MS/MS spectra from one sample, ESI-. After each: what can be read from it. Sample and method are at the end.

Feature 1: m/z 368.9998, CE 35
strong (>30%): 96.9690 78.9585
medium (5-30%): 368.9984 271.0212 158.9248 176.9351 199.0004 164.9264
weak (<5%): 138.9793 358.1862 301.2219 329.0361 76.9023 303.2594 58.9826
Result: Assigned ions: 271.0212 C7H12O9P-, 199.0004 C4H8O7P-, 96.9690 H2O4P-, 78.9585 O3P-. C7H15O13P2-; most likely C7H16O13P2 as [M-H]-. No structure assigned. Likely class: Organooxygen compounds. Confidence 0.99. Eluted at 18 s.
Chance of each structure for C7H16O13P2 [M-H]-: sedoheptulose 1,7-bisphosphate, O=C(COP(=O)(O)O)C(O)C(O)C(O)C(O)COP(=O)(O)O, p=15%; O=P(O)(O)OCC1OC(O)(COP(=O)(O)O)C(O)C(O)C1O (in silico), p=9%; O=C(CO)C(O)C(O)C(O)C(O)COP(=O)(O)OP(=O)(O)O, p=6%; glycero-manno-heptose 1,7-bisphosphate, O=P(O)(O)OCC(O)C1OC(OP(=O)(O)O)C(O)C(O)C1O, p=4%; none of these, p=66%

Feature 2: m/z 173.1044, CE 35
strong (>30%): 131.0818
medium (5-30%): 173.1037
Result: Arginine, NC(N)=NCCCC(N)C(=O)O; C6H14N4O2, [M-H]-. No standard was run. Likely class: Carboxylic acids and derivatives. Confidence 0.92. Eluted at 40 s.
Chance of each structure for C6H14N4O2 [M-H]-: Arginine, NC(N)=NCCCC(N)C(=O)O, p=92%; none of these, p=8%

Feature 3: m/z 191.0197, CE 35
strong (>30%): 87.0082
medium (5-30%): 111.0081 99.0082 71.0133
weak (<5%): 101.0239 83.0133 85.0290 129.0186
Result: Assigned ions: 111.0081 C5H3O3-, 99.0082 C4H3O3-, 87.0082 C3H3O3-, 71.0133 C3H3O2-. C6H7O7-; most likely C6H8O7 as [M-H]-. No structure assigned. Confidence 0.98. Eluted at 52 s.
Chance of each structure for C6H8O7 [M-H]-: O=C(O)C(=O)C(=O)C(O)C(O)CO, p=38%; none of these, p=62%

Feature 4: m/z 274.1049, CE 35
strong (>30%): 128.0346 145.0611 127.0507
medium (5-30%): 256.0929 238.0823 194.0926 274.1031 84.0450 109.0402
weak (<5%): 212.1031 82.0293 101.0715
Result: Fragments: 145.0611 C5H9N2O3-, 128.0346 C5H6NO3-, 127.0507 C5H7N2O2-. The ion is C10H16N3O6-. Confidence 1.00. Eluted at 50 s.

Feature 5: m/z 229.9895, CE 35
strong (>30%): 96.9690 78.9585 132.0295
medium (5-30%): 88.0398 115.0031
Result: Assigned ions: 96.9690 H2O4P-, 88.0398 C3H6NO2-, 78.9585 O3P-. Formula C4H10NO6PS ([M-H]-), rings plus double bonds: 1. No structure assigned. Eluted at 52 s.

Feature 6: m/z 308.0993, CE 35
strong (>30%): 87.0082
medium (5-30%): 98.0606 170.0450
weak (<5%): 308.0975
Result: Assigned ions: 170.0450 C7H8NO4-, 98.0606 C5H8NO-, 87.0082 C3H3O3-. C11H19NO9, seen as [M-H]-. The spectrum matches N-acetylneuraminate, OC(C(O)CO)C1OC(O)(C(=O)O)CC(O)C1NC(C)=O (MSI level 2). Alternative with the same formula: Aceneuramic acid (CC(=O)NC(C(O)CC(=O)C(=O)O)C(O)C(O)C(O)CO). Eluted at 59 s.

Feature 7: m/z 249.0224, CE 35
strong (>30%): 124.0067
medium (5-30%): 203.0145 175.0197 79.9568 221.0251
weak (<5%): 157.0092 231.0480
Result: The ion is C4H13N2O6S2-. Likely class: Organic sulfonic acids and derivatives. Another ion of the same compound would help confirm this. Confidence 0.98. Eluted at 43 s.

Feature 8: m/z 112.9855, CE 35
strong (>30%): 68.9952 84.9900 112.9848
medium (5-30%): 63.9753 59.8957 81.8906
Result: Main product ions: 84.9900 CF3O-, 68.9952 CF3-. C2F3O2-; most likely C2HF3O2 as [M-H]-. No structure assigned. Confidence 0.98. Eluted at 2 s.
Chance of each structure for C2HF3O2 [M-H]-: Trifluoroacetic acid, O=C(O)C(F)(F)F, p=41%; 2,2-difluoro-2-hydroxyacetyl fluoride, O=C(F)C(O)(F)F, p=20%; none of these, p=39%

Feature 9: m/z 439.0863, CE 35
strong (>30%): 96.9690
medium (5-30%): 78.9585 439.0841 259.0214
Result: Peaks explained: 259.0214 C6H12O9P-, 96.9690 H2O4P-, 78.9585 O3P-. C12H24O15P-; most likely C12H25O15P as [M-H]-. No structure assigned. Confidence 0.98. Eluted at 52 s.

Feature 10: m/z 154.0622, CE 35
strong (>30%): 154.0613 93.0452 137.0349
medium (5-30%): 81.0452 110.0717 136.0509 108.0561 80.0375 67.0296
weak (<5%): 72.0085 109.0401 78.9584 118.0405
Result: The precursor loses H3N (ammonia) to 137.0349. [M-H]-, C6H9N3O2, NC(Cc1cnc[nH]1)C(=O)O, histidine [level 2]. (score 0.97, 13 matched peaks). Eluted at 39 s.

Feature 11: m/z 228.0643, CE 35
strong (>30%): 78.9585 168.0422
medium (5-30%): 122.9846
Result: Main product ions: 168.0422 C4H11NO4P-, 122.9846 C2H4O4P-, 78.9585 O3P-. The ion is C6H15NO6P-. Confidence 1.00. Eluted at 42 s.

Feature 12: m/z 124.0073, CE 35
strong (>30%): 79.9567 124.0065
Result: Taurine, NCCS(=O)(=O)O; C2H7NO3S, [M-H]-. No standard was run. Confidence 0.97. Eluted at 40 s.
Chance of each structure for C2H7NO3S [M-H]-: Taurine, NCCS(=O)(=O)O, p=97%; none of these, p=3%

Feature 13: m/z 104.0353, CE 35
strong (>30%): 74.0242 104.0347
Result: SERINE, NC(CO)C(=O)O; C3H7NO3, [M-H]-. No standard was run. Confidence 0.91. Eluted at 41 s.
Chance of each structure for C3H7NO3 [M-H]-: SERINE, NC(CO)C(=O)O, p=91%; none of these, p=9%

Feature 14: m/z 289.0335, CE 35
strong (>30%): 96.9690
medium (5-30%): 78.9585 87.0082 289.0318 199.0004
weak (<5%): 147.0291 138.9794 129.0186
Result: The ion is C7H14O10P-. Likely class: Organooxygen compounds. Confidence 1.00. Eluted at 57 s.

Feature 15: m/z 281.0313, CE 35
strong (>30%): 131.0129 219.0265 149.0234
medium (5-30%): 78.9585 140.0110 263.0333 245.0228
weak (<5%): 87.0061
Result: The ion is C4H15N2O8P2-. Another ion of the same compound would help confirm this. Confidence 0.97. Eluted at 44 s.

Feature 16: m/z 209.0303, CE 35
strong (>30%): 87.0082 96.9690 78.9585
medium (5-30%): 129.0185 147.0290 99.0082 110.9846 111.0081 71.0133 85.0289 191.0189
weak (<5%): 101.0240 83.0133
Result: Fragments: 147.0290 C5H7O5-, 129.0185 C5H5O4-, 99.0082 C4H3O3-, 87.0082 C3H3O3-. C6H9O8-; most likely C6H10O8 as [M-H]-. No structure assigned. Confidence 0.97. Eluted at 58 s.
Chance of each structure for C6H10O8 [M-H]-: 2-hydroxy-2-(1,2,3-trihydroxypropyl)propanedioic acid, O=C(O)C(O)(C(=O)O)C(O)C(O)CO, p=8%; O=C(O)C(=O)C(O)C(O)C(O)C(O)O (in silico), p=5%; none of these, p=87%

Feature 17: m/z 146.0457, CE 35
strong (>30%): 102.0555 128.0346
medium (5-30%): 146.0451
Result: Fragment formulas: 128.0346 C5H6NO3-, 102.0555 C4H8NO2-. glutamic acid, NC(CCC(=O)O)C(=O)O; C5H9NO4, [M-H]-. No standard was run. Confidence 0.96. Eluted at 43 s.
Chance of each structure for C5H9NO4 [M-H]-: glutamic acid, NC(CCC(=O)O)C(=O)O, p=96%; none of these, p=4%

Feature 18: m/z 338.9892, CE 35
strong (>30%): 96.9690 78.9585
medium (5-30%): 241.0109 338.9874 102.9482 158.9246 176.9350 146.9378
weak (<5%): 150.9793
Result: Main product ions: 241.0109 C6H10O8P-, 96.9690 H2O4P-, 78.9585 O3P-. C6H13O12P2-; most likely C6H14O12P2 as [M-H]-. No structure assigned. Likely class: Organooxygen compounds. Confidence 0.99. Eluted at 3 s.
Chance of each structure for C6H14O12P2 [M-H]-: Fosfructose, O=P(O)(O)OCC1OC(O)(COP(=O)(O)O)C(O)C1O, p=30%; 1,6-di-O-phosphono-fructose, O=C(COP(=O)(O)O)C(O)C(O)C(O)COP(=O)(O)O, p=14%; Fructose 2,6-bisphosphate, O=P(O)(O)OCC1OC(CO)(OP(=O)(O)O)C(O)C1O, p=13%; none of these, p=43%

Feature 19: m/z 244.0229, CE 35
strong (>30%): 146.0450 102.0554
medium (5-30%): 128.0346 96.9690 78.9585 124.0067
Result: Assigned ions: 146.0450 C5H8NO4-, 128.0346 C5H6NO3-, 102.0554 C4H8NO2-, 96.9690 H2O4P-, 78.9585 O3P-. Best ion formula, uncertain: C5H11NO8P-. Confidence 0.72. Eluted at 53 s.

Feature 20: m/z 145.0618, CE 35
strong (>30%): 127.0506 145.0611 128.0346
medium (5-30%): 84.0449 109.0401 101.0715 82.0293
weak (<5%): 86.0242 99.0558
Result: Main product ions: 128.0346 C5H6NO3-, 127.0506 C5H7N2O2-, 84.0449 C4H6NO-. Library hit: Glutamine; C5H10N2O3; [M-H]-; N=C(O)CCC(N)C(=O)O. Could also be Ala-gly (CC(N)C(=O)NCC(=O)O). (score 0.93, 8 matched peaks). Eluted at 41 s.

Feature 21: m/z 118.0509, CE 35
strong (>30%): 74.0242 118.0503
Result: threonine, CC(O)C(N)C(=O)O; C4H9NO3, [M-H]-. No standard was run. Likely class: Carboxylic acids and derivatives. Confidence 0.91. Eluted at 43 s.
Chance of each structure for C4H9NO3 [M-H]-: threonine, CC(O)C(N)C(=O)O, p=91%; none of these, p=9%

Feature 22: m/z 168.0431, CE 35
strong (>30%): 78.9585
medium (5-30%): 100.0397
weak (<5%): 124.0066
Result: C4H11NO4P-; most likely C4H12NO4P as [M-H]-. No structure assigned. Confidence 0.99. Eluted at 43 s.
Chance of each structure for C4H12NO4P [M-H]-: Demanyl phosphate, CN(C)CCOP(=O)(O)O, p=45%; 2-(ethylamino)ethyl dihydrogen phosphate, CCNCCOP(=O)(O)O, p=6%; (2-amino-2-methylpropyl) dihydrogen phosphate, CC(C)(N)COP(=O)(O)O, p=4%; none of these, p=45%

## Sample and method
Source: Homo sapiens
Instrument: Thermo Fusion Tribrid Orbitrap
Run details: treatment: before FMT-AID; clinical group: ulcerative colitis; material: colon biopsy; factor: Pre-FMT; sample source: Biopsy; chromatography: Reversed phase; ACQUITY UPLC CSH C18 (100 x 1 mm, 1.7 um)
Project: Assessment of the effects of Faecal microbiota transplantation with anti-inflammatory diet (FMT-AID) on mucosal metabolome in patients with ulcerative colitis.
